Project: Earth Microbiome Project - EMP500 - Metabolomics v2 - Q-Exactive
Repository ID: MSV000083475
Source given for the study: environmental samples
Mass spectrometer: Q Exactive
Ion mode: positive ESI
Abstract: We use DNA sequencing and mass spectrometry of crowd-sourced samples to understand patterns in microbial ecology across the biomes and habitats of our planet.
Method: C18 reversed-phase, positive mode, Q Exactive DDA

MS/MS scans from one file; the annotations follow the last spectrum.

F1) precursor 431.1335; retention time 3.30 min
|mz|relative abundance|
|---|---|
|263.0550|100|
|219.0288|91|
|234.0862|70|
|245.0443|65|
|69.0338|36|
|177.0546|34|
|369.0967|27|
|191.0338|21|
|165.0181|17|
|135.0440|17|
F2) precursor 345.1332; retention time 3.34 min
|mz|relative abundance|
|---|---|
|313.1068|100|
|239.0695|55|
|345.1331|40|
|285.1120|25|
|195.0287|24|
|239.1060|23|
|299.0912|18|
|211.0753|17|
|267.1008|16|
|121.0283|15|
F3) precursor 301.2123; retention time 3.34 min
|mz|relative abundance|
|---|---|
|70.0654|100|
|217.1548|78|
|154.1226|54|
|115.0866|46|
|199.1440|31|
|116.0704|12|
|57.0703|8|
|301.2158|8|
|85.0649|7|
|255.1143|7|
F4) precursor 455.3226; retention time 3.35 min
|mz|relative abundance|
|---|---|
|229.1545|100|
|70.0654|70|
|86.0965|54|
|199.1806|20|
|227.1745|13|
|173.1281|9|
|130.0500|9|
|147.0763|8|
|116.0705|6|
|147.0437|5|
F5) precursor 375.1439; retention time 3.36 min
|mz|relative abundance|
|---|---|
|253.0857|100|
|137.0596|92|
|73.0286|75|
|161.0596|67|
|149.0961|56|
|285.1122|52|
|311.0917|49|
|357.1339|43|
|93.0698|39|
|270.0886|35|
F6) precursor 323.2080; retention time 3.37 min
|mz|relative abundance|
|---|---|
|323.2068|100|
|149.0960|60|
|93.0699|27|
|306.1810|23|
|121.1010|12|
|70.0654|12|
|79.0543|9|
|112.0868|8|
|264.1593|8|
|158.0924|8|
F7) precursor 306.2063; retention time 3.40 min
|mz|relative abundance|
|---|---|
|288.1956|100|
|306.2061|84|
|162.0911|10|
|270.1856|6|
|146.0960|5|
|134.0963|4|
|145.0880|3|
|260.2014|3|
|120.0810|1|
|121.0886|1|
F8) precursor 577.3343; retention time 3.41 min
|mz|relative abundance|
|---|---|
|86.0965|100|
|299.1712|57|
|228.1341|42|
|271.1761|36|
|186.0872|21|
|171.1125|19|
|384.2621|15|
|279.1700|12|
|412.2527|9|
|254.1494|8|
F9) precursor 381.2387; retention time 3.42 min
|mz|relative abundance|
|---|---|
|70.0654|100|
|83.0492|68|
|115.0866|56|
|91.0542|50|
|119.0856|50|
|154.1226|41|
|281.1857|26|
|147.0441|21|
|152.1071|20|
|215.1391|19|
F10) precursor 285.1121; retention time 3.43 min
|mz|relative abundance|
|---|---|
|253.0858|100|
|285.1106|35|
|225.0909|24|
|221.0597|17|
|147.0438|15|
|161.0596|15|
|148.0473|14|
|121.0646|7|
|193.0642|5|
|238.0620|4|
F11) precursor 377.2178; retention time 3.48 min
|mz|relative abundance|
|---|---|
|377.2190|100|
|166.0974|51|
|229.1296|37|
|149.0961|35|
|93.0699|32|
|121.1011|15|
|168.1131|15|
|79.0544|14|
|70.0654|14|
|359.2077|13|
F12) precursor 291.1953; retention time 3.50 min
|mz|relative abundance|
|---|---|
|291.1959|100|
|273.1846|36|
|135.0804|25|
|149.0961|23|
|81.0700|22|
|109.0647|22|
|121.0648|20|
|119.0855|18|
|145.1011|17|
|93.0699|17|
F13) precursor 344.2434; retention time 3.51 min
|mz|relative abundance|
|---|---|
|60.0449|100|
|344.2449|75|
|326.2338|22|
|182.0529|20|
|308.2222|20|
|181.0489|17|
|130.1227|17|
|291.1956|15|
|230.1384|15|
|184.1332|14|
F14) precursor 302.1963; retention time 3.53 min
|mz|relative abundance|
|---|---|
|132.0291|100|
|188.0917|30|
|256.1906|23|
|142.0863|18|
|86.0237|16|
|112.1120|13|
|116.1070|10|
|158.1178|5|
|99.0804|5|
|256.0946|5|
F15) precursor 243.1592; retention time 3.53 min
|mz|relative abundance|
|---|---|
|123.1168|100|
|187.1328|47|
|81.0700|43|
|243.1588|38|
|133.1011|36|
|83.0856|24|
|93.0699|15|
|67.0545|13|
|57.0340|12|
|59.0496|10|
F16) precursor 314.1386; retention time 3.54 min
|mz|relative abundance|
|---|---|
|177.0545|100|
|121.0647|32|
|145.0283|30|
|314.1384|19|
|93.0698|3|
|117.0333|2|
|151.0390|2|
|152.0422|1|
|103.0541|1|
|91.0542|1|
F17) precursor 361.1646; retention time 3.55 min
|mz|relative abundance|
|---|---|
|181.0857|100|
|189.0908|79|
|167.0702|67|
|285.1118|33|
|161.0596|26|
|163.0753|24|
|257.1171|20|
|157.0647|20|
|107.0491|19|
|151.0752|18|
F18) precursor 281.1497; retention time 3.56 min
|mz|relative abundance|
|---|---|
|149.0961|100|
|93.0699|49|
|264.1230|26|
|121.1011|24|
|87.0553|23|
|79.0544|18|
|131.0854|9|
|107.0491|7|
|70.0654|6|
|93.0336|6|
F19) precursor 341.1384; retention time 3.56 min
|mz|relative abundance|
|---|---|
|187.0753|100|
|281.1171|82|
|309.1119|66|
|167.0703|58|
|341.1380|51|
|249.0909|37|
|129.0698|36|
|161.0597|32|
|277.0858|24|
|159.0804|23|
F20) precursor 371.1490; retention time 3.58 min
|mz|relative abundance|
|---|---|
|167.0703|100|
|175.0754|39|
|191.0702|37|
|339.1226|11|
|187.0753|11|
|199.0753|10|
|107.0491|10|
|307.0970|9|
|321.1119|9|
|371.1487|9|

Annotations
F1 (431.1335): The ion is C22H23O9+. Likely class: Flavonoids.
Assigned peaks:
369.0967 C20H17O7+ loss of C2H6O2
263.0550 C13H11O6+
245.0443 C13H9O5+
219.0288 C11H7O5+
191.0338 C10H7O4+
177.0546 C10H9O3+
165.0181 C8H5O4+
135.0440 C8H7O2+
69.0338 C4H5O+
F2 (345.1332): The ion is C19H21O6+.
Assigned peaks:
345.1331 C19H21O6+ (precursor)
313.1068 C18H17O5+ loss of CH4O
299.0912 C17H15O5+ loss of C2H6O
285.1120 C17H17O4+ loss of C2H4O2
267.1008 C17H15O3+ loss of C2H6O3
239.1060 C16H15O2+
239.0695 C15H11O3+
211.0753 C14H11O2+
195.0287 C9H7O5+
121.0283 C7H5O2+
F3 (301.2123): Likely formula C15H28N2O4 ([M+H]+, ion C15H29N2O4+). Likely class: Carboxylic acids and derivatives.
Assigned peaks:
217.1548 C10H21N2O3+ loss of C5H8O
199.1440 C10H19N2O2+
154.1226 C9H16NO+
116.0704 C5H10NO2+
115.0866 C5H11N2O+
85.0649 C5H9O+
70.0654 C4H8N+
57.0703 C4H9+
Possible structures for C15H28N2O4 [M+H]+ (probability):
2,5-bis(3-methylbutanoylamino)pentanoic acid, CC(C)CC(=O)NCCCC(NC(=O)CC(C)C)C(=O)O: 0.18
2,5-bis(pentanoylamino)pentanoic acid, CCCCC(=O)NCCCC(NC(=O)CCCC)C(=O)O: 0.16
other: 0.66
F4 (455.3226): The ion is C23H43N4O5+.
Assigned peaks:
229.1545 C11H21N2O3+
227.1745 C12H23N2O2+
199.1806 C11H23N2O+
173.1281 C8H17N2O2+
147.0763 C5H11N2O3+
147.0437 C9H7O2+
130.0500 C5H8NO3+
116.0705 C5H10NO2+
86.0965 C5H12N+
70.0654 C4H8N+
F5 (375.1439): Level 4: C20H23O7+.
Assigned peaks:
357.1339 C20H21O6+ loss of H2O
311.0917 C18H15O5+ loss of C2H8O2
285.1122 C17H17O4+ loss of C3H6O3
270.0886 C16H14O4+•
253.0857 C16H13O3+
161.0596 C10H9O2+
149.0961 C10H13O+
137.0596 C8H9O2+
93.0698 C7H9+
73.0286 C3H5O2+
F6 (323.2080): Likely formula C16H26N4O3 ([M+H]+, ion C16H27N4O3+).
Assigned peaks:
323.2068 C16H27N4O3+ (precursor)
306.1810 C16H24N3O3+ loss of NH3
264.1593 C15H22NO3+ loss of CH5N3
158.0924 C6H12N3O2+
149.0960 C10H13O+
121.1010 C9H13+
112.0868 C5H10N3+
93.0699 C7H9+
79.0543 C6H7+
70.0654 C4H8N+
F7 (306.2063): The ion is C18H28NO3+.
Assigned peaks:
306.2061 C18H28NO3+ (precursor)
288.1956 C18H26NO2+ loss of H2O
270.1856 C18H24NO+ loss of 2 H2O
162.0911 C10H12NO+
146.0960 C10H12N+
134.0963 C9H12N+
F8 (577.3343): Likely formula C28H44N6O7 ([M+H]+, ion C28H45N6O7+).
Assigned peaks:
299.1712 C13H23N4O4+
279.1700 C15H23N2O3+
271.1761 C12H23N4O3+
254.1494 C12H20N3O3+
228.1341 C10H18N3O3+
186.0872 C7H12N3O3+
171.1125 C8H15N2O2+
86.0965 C5H12N+
F9 (381.2387): Ion formula probably C20H33N2O5+.
Assigned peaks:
281.1857 C15H25N2O3+
215.1391 C10H19N2O3+
154.1226 C9H16NO+
152.1071 C9H14NO+
147.0441 C9H7O2+
119.0856 C9H11+
115.0866 C5H11N2O+
91.0542 C7H7+
83.0492 C5H7O+
70.0654 C4H8N+
F10 (285.1121): The ion is C17H17O4+.
Assigned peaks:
285.1106 C17H17O4+ (precursor)
253.0858 C16H13O3+ loss of CH4O
225.0909 C15H13O2+ loss of C2H4O2
221.0597 C15H9O2+ loss of C2H8O2
193.0642 C14H9O+ loss of C3H8O3
161.0596 C10H9O2+
147.0438 C9H7O2+
121.0646 C8H9O+
F11 (377.2178): Ion formula probably C19H29N4O4+.
Assigned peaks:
377.2190 C19H29N4O4+ (precursor)
359.2077 C19H27N4O3+ loss of H2O
229.1296 C9H17N4O3+
168.1131 C8H14N3O+
166.0974 C8H12N3O+
149.0961 C10H13O+
121.1011 C9H13+
93.0699 C7H9+
79.0544 C6H7+
70.0654 C4H8N+
F12 (291.1953): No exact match. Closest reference: FA 18:3;O2 ([M+H-H2O]+ 293.2111), shifted by -2.0157 (-H2). That gives C18H27O3+. The scaffold is a hypothesis. May be an in-source fragment of F13.
Assigned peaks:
291.1959 C18H27O3+ (precursor)
273.1846 C18H25O2+ loss of H2O
149.0961 C10H13O+
145.1011 C11H13+
135.0804 C9H11O+
121.0648 C8H9O+
119.0855 C9H11+
109.0647 C7H9O+
93.0699 C7H9+
81.0700 C6H9+
F13 (344.2434): Ion formula probably C18H34NO5+.
Assigned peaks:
344.2449 C18H34NO5+ (precursor)
308.2222 C18H30NO3+ loss of 2 H2O
291.1956 C18H27O3+ loss of 2 H2O + NH3
230.1384 C11H20NO4+
184.1332 C10H18NO2+
181.0489 C9H9O4+
130.1227 C7H16NO+
60.0449 C2H6NO+
F14 (302.1963): Likely formula C15H27NO5 ([M+H]+, ion C15H28NO5+). Likely class: Carboxylic acids and derivatives.
Assigned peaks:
256.1906 C14H26NO3+ loss of CH2O2
188.0917 C8H14NO4+
158.1178 C8H16NO2+
142.0863 C7H12NO2+
132.0291 C4H6NO4+
116.1070 C6H14NO+
112.1120 C7H14N+
99.0804 C6H11O+
86.0237 C3H4NO2+
F15 (243.1592): Likely formula C13H22O4 ([M+H]+, ion C13H23O4+).
Assigned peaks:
243.1588 C13H23O4+ (precursor)
187.1328 C10H19O3+ loss of C3H4O
133.1011 C10H13+
123.1168 C9H15+
93.0699 C7H9+
83.0856 C6H11+
81.0700 C6H9+
67.0545 C5H7+
59.0496 C3H7O+
57.0340 C3H5O+
F16 (314.1386): C18H19NO4, seen as [M+H]+. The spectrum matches feruloyltyramine, COc1cc(C=CC(=O)NCCc2ccc(O)cc2)ccc1O (MSI level 2).
Assigned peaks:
314.1384 C18H20NO4+ (precursor)
177.0545 C10H9O3+ feruloyl acylium
145.0283 C9H5O2+
121.0647 C8H9O+ (piece *CCc1ccc(O)cc1)
117.0333 C8H5O+
103.0541 C8H7+
93.0698 C7H9+
91.0542 C7H7+ benzyl/tropylium
F17 (361.1646): The ion is C20H25O6+.
Assigned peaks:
285.1118 C17H17O4+ loss of C3H8O2
257.1171 C16H17O3+
189.0908 C12H13O2+
181.0857 C10H13O3+
167.0702 C9H11O3+
163.0753 C10H11O2+
161.0596 C10H9O2+
157.0647 C11H9O+
151.0752 C9H11O2+
107.0491 C7H7O+
F18 (281.1497): Likely formula C14H20N2O4 ([M+H]+, ion C14H21N2O4+).
Assigned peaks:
264.1230 C14H18NO4+ loss of NH3
149.0961 C10H13O+
131.0854 C10H11+
121.1011 C9H13+
107.0491 C7H7O+
93.0699 C7H9+
93.0336 C6H5O+
87.0553 C3H7N2O+
79.0544 C6H7+
70.0654 C4H8N+
F19 (341.1384): The ion is C20H21O5+.
Assigned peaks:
341.1380 C20H21O5+ (precursor)
309.1119 C19H17O4+ loss of CH4O
281.1171 C18H17O3+ loss of C2H4O2
277.0858 C18H13O3+ loss of C2H8O2
249.0909 C17H13O2+ loss of C3H8O3
187.0753 C12H11O2+
167.0703 C9H11O3+
161.0597 C10H9O2+
159.0804 C11H11O+
129.0698 C10H9+
F20 (371.1490): Ion formula probably C21H23O6+.
Assigned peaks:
371.1487 C21H23O6+ (precursor)
339.1226 C20H19O5+ loss of CH4O
321.1119 C20H17O4+ loss of CH6O2
307.0970 C19H15O4+ loss of C2H8O2
199.0753 C13H11O2+
191.0702 C11H11O3+
187.0753 C12H11O2+
175.0754 C11H11O2+
167.0703 C9H11O3+
107.0491 C7H7O+
